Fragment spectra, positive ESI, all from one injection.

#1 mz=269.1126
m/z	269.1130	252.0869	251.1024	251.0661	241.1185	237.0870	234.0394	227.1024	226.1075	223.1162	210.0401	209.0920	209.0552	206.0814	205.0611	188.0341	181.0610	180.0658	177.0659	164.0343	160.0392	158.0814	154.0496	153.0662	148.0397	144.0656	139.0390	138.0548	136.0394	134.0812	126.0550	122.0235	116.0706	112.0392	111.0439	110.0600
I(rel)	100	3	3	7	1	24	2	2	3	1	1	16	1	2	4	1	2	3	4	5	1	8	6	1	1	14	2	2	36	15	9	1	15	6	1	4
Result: The ion is C12H17N2O5+. Estimated probability 1.00. Retention 0.6 min.
Fragment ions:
  269.1130 precursor
  252.0869 C12H14NO5+
  251.1024 C12H15N2O4+
  237.0870 C11H13N2O4+
  227.1024 C10H15N2O4+
  226.1075 C11H16NO4+
  210.0401 C9H8NO5+
  209.0920 C10H13N2O3+
  206.0814 C11H12NO3+
  205.0611 C10H9N2O3+
  181.0610 C8H9N2O3+
  180.0658 C9H10NO3+
  177.0659 C9H9N2O2+
  164.0343 C8H6NO3+
  158.0814 C7H12NO3+
  154.0496 C7H8NO3+
  144.0656 C6H10NO3+
  139.0390 C7H7O3+
  138.0548 C7H8NO2+
  136.0394 C7H6NO2+
  134.0812 C5H12NO3+
  126.0550 C6H8NO2+
  116.0706 C5H10NO2+
  112.0392 C5H6NO2+
  110.0600 C6H8NO+

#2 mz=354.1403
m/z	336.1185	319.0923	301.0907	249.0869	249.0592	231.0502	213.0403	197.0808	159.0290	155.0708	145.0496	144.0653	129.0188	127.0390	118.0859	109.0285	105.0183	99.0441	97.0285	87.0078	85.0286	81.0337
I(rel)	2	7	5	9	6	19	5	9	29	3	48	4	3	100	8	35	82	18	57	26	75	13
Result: C13H24NO10+; most likely C13H20O10 as [M+NH4]+. No structure assigned. Estimated probability 0.99. Retention 0.9 min.
Fragment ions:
  301.0907 C13H17O8+
  197.0808 C10H13O4+
  159.0290 C6H7O5+
  145.0496 C6H9O4+
  127.0390 C6H7O3+
  109.0285 C6H5O2+
  105.0183 C3H5O4+
  99.0441 C5H7O2+
  97.0285 C5H5O2+
  87.0078 C3H3O3+
  85.0286 C4H5O2+
  81.0337 C5H5O+

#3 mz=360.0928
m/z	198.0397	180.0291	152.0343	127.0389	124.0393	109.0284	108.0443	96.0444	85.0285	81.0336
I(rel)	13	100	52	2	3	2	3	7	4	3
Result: The ion is C14H18NO10+. Estimated probability 1.00. Retention 1.0 min.
Fragment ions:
  198.0397 C8H8NO5+
  180.0291 C8H6NO4+
  152.0343 C7H6NO3+
  96.0444 C5H6NO+

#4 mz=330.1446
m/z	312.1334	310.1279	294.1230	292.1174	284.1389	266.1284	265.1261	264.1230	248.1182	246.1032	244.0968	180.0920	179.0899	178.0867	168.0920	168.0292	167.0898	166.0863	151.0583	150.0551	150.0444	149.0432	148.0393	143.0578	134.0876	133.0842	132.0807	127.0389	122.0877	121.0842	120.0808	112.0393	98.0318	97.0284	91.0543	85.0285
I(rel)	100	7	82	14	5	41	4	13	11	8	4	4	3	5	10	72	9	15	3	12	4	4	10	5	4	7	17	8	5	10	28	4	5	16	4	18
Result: C17H20N3O4+; most likely C17H19N3O4 as [M+H]+. No structure assigned. Estimated probability 0.82. Retention 0.6 min.
Fragment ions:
  312.1334 C17H18N3O3+
  294.1230 C17H16N3O2+
  284.1389 C16H18N3O2+
  266.1284 C16H16N3O+
  264.1230 C14H18NO4+
  248.1182 C16H14N3+
  246.1032 C16H12N3+
  178.0867 C10H12NO2+
  168.0292 C7H6NO4+
  166.0863 C9H12NO2+
  150.0551 C8H8NO2+
  148.0393 C8H6NO2+
  132.0807 C9H10N+
  127.0389 C6H7O3+
  120.0808 C8H10N+
  97.0284 C5H5O2+
  91.0543 C7H7+
  85.0285 C4H5O2+

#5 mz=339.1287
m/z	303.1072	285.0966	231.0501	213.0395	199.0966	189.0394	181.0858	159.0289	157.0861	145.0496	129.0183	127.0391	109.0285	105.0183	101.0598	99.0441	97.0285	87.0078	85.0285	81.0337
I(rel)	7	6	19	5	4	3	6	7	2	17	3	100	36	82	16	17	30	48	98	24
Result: C13H23O10+; most likely C13H22O10 as [M+H]+. No structure assigned. Estimated probability 0.99. Retention 0.7 min.
Fragment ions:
  303.1072 C13H19O8+
  285.0966 C13H17O7+
  199.0966 C10H15O4+
  181.0858 C10H13O3+
  159.0289 C6H7O5+
  145.0496 C6H9O4+
  127.0391 C6H7O3+
  109.0285 C6H5O2+
  105.0183 C3H5O4+
  101.0598 C5H9O2+
  99.0441 C5H7O2+
  97.0285 C5H5O2+
  87.0078 C3H3O3+
  85.0285 C4H5O2+
  81.0337 C5H5O+

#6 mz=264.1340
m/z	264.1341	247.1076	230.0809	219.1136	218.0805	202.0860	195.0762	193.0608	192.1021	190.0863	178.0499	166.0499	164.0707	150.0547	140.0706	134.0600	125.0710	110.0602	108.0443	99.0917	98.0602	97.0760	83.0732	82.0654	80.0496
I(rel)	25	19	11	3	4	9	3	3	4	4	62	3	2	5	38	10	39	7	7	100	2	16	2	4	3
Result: The ion is C13H18N3O3+. Estimated probability 0.93. Retention 1.0 min.
Fragment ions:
  264.1341 precursor
  247.1076 C13H15N2O3+
  218.0805 C12H12NO3+
  202.0860 C12H12NO2+
  178.0499 C9H8NO3+
  150.0547 C8H8NO2+
  140.0706 C7H10NO2+
  134.0600 C8H8NO+
  125.0710 C6H9N2O+
  110.0602 C6H8NO+
  108.0443 C6H6NO+
  99.0917 C5H11N2+
  97.0760 C5H9N2+

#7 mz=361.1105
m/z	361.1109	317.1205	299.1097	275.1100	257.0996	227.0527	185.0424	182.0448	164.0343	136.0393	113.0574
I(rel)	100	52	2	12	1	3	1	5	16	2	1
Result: C13H22NaO10+; most likely C13H22O10 as [M+Na]+. No structure assigned. Estimated probability 0.96. Retention 0.8 min.
Fragment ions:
  361.1109 precursor
  317.1205 C12H22NaO8+
  299.1097 C12H20NaO7+
  275.1100 C10H20NaO7+
  227.0527 C8H12NaO6+

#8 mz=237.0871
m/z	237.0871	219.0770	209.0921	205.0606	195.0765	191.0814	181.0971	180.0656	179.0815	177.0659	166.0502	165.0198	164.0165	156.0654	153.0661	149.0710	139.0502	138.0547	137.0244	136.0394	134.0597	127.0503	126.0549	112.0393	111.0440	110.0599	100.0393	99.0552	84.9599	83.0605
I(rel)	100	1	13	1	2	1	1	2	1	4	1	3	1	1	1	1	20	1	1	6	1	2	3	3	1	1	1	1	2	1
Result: The ion is C11H13N2O4+. Estimated probability 0.99. Retention 0.9 min.
Fragment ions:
  237.0871 precursor
  219.0770 C11H11N2O3+
  209.0921 C10H13N2O3+
  205.0606 C10H9N2O3+
  195.0765 C9H11N2O3+
  181.0971 C9H13N2O2+
  180.0656 C9H10NO3+
  179.0815 C9H11N2O2+
  177.0659 C9H9N2O2+
  166.0502 C8H8NO3+
  153.0661 C7H9N2O2+
  149.0710 C8H9N2O+
  139.0502 C6H7N2O2+
  138.0547 C7H8NO2+
  136.0394 C7H6NO2+
  127.0503 C5H7N2O2+
  126.0549 C6H8NO2+
  112.0393 C5H6NO2+
  111.0440 C6H7O2+
  110.0599 C6H8NO+
  100.0393 C4H6NO2+
  83.0605 C4H7N2+

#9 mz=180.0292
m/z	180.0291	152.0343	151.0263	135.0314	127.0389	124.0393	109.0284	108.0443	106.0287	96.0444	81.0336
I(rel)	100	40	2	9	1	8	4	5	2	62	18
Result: The ion is C8H6NO4+. Estimated probability 0.99. Retention 1.0 min.
Structure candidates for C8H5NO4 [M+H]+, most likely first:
  0.28 7-hydroxy-4H-1,4-benzoxazine-2,3-dione, O=c1[nH]c2ccc(O)cc2oc1=O
  0.72 other
Fragment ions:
  180.0291 precursor
  152.0343 C7H6NO3+
  135.0314 C7H5NO2+•
  124.0393 C6H6NO2+
  109.0284 C6H5O2+
  108.0443 C6H6NO+
  96.0444 C5H6NO+
  81.0336 C5H5O+

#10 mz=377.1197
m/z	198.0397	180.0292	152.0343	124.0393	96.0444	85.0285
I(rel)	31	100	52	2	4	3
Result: C14H21N2O10+; most likely C14H17NO10 as [M+NH4]+. No structure assigned. Estimated probability 0.91. Retention 0.9 min.
Structure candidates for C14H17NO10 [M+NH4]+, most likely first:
  0.38 TRIBOA-glucoside, O=C1C(OC2OC(CO)C(O)C(O)C2O)Oc2cc(O)ccc2N1O
  0.03 Triglochinin, N#CC(OC1OC(CO)C(O)C(O)C1O)=C(C=CC(=O)O)CC(=O)O
  0.59 other
Fragment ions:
  198.0397 C8H8NO5+
  180.0292 C8H6NO4+
  152.0343 C7H6NO3+

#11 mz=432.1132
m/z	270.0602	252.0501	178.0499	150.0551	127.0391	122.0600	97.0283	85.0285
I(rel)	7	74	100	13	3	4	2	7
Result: The ion is C17H22NO12+. Estimated probability 0.92. Retention 0.9 min.
Fragment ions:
  270.0602 C11H12NO7+
  252.0501 C11H10NO6+
  178.0499 C9H8NO3+
  150.0551 C8H8NO2+
  122.0600 C7H8NO+
  85.0285 C4H5O2+

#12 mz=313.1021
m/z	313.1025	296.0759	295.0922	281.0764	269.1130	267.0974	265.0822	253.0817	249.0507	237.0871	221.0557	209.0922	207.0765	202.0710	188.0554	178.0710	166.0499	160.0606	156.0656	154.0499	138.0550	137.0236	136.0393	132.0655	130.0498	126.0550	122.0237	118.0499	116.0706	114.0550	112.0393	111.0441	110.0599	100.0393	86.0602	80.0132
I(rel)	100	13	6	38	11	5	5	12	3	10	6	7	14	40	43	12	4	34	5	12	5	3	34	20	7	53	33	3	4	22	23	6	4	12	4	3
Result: Formula C13H16N2O7 ([M+H]+), rings plus double bonds: 7. No structure assigned. Retention 0.5 min.
Fragment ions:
  313.1025 precursor
  296.0759 C13H14NO7+
  295.0922 C13H15N2O6+
  281.0764 C12H13N2O6+
  269.1130 C12H17N2O5+
  267.0974 C12H15N2O5+
  265.0822 C12H13N2O5+
  253.0817 C11H13N2O5+
  249.0507 C11H9N2O5+
  237.0871 C11H13N2O4+
  221.0557 C10H9N2O4+
  209.0922 C10H13N2O3+
  207.0765 C10H11N2O3+
  202.0710 C8H12NO5+
  188.0554 C7H10NO5+
  178.0710 C6H12NO5+
  166.0499 C8H8NO3+
  160.0606 C6H10NO4+
  156.0656 C7H10NO3+
  154.0499 C7H8NO3+
  138.0550 C7H8NO2+
  137.0236 C7H5O3+
  136.0393 C7H6NO2+
  132.0655 C5H10NO3+
  130.0498 C5H8NO3+
  126.0550 C6H8NO2+
  122.0237 C6H4NO2+
  118.0499 C4H8NO3+
  116.0706 C5H10NO2+
  114.0550 C5H8NO2+
  112.0393 C5H6NO2+
  111.0441 C6H7O2+
  110.0599 C6H8NO+
  100.0393 C4H6NO2+
  86.0602 C4H8NO+
  80.0132 C4H2NO+

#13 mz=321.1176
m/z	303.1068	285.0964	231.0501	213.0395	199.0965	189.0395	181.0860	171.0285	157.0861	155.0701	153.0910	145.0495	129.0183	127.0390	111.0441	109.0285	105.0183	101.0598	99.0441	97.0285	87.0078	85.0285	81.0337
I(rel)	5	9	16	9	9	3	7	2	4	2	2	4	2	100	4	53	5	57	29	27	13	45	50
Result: The ion is C13H21O9+. Estimated probability 0.99. Retention 0.7 min.
Fragment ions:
  303.1068 C13H19O8+
  285.0964 C13H17O7+
  231.0501 C9H11O7+
  199.0965 C10H15O4+
  181.0860 C10H13O3+
  157.0861 C8H13O3+
  145.0495 C6H9O4+
  127.0390 C6H7O3+
  111.0441 C6H7O2+
  109.0285 C6H5O2+
  105.0183 C3H5O4+
  101.0598 C5H9O2+
  99.0441 C5H7O2+
  97.0285 C5H5O2+
  87.0078 C3H3O3+
  85.0285 C4H5O2+
  81.0337 C5H5O+

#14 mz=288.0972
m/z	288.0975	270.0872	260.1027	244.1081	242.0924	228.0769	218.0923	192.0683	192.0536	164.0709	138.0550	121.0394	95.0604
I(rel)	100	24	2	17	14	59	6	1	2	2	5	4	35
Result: The ion is C14H14N3O4+. Estimated probability 0.94. Retention 1.0 min.
Fragment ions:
  288.0975 precursor
  270.0872 C14H12N3O3+
  244.1081 C13H14N3O2+
  242.0924 C13H12N3O2+
  228.0769 C12H10N3O2+
  218.0923 C11H12N3O2+
  138.0550 C7H8NO2+
  121.0394 C6H5N2O+
  95.0604 C5H7N2+

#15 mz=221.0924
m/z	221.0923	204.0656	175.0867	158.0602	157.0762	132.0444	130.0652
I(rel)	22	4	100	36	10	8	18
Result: C11H13N2O3+; most likely C11H12N2O3 as [M+H]+. No structure assigned. Estimated probability 0.97. Retention 0.6 min.
Structure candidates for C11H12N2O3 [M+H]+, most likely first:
  0.38 Oxindolylalanine, NC(CC1C(=O)Nc2ccccc21)C(=O)O
  0.04 O=C(O)C1CC2c3ccccc3NOC2N1
  0.04 2-(3-amino-2-oxo-3,4-dihydro-1H-quinolin-4-yl)acetic acid, NC1C(=O)Nc2ccccc2C1CC(=O)O
  0.03 O=C(O)C1CC2(O)c3ccccc3NC2N1
  0.51 other
Fragment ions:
  221.0923 precursor
  175.0867 C10H11N2O+
  158.0602 C10H8NO+
  157.0762 C10H9N2+
  132.0444 C8H6NO+
  130.0652 C9H8N+

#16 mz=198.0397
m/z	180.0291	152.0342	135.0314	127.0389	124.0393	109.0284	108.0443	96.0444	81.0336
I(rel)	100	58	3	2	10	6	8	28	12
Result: The ion is C8H8NO5+. Estimated probability 1.00. Retention 0.9 min.
Fragment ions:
  180.0291 C8H6NO4+
  152.0342 C7H6NO3+
  124.0393 C6H6NO2+
  109.0284 C6H5O2+
  108.0443 C6H6NO+
  96.0444 C5H6NO+
  81.0336 C5H5O+

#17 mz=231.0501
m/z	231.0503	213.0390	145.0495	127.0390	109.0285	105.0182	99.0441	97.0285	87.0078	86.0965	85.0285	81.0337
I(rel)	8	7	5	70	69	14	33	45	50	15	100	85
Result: Precursor ion composition C9H11O7+; no structure assigned. Possibly an in-source product of scan 13. Retention 0.8 min.
Fragment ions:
  231.0503 precursor
  213.0390 C9H9O6+
  145.0495 C6H9O4+
  127.0390 C6H7O3+
  109.0285 C6H5O2+
  105.0182 C3H5O4+
  99.0441 C5H7O2+
  97.0285 C5H5O2+
  87.0078 C3H3O3+
  85.0285 C4H5O2+
  81.0337 C5H5O+

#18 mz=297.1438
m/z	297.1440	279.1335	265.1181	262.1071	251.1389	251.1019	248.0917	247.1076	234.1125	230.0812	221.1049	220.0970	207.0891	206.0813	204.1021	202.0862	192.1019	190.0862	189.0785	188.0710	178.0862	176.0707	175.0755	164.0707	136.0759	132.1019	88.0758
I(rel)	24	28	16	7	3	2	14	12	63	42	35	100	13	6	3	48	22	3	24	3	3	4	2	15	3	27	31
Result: C14H21N2O5+; most likely C14H20N2O5 as [M+H]+. No structure assigned. Estimated probability 0.76. Retention 0.5 min.
Fragment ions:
  297.1440 precursor
  279.1335 C14H19N2O4+
  265.1181 C13H17N2O4+
  262.1071 C14H16NO4+
  248.0917 C13H14NO4+
  247.1076 C13H15N2O3+
  234.1125 C13H16NO3+
  230.0812 C13H12NO3+
  221.1049 C12H15NO3+•
  220.0970 C12H14NO3+
  207.0891 C11H13NO3+•
  206.0813 C11H12NO3+
  202.0862 C12H12NO2+
  192.1019 C11H14NO2+
  189.0785 C11H11NO2+•
  164.0707 C9H10NO2+
  132.1019 C6H14NO2+
  88.0758 C4H10NO+

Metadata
Organism: Zea mays, Bacillus subtilis
Mass spectrometer: Q-Exactive
Preparation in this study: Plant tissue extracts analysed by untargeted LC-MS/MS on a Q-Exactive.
Sample: material: sprout; time: time point T4
Study: Corn Time Laps II
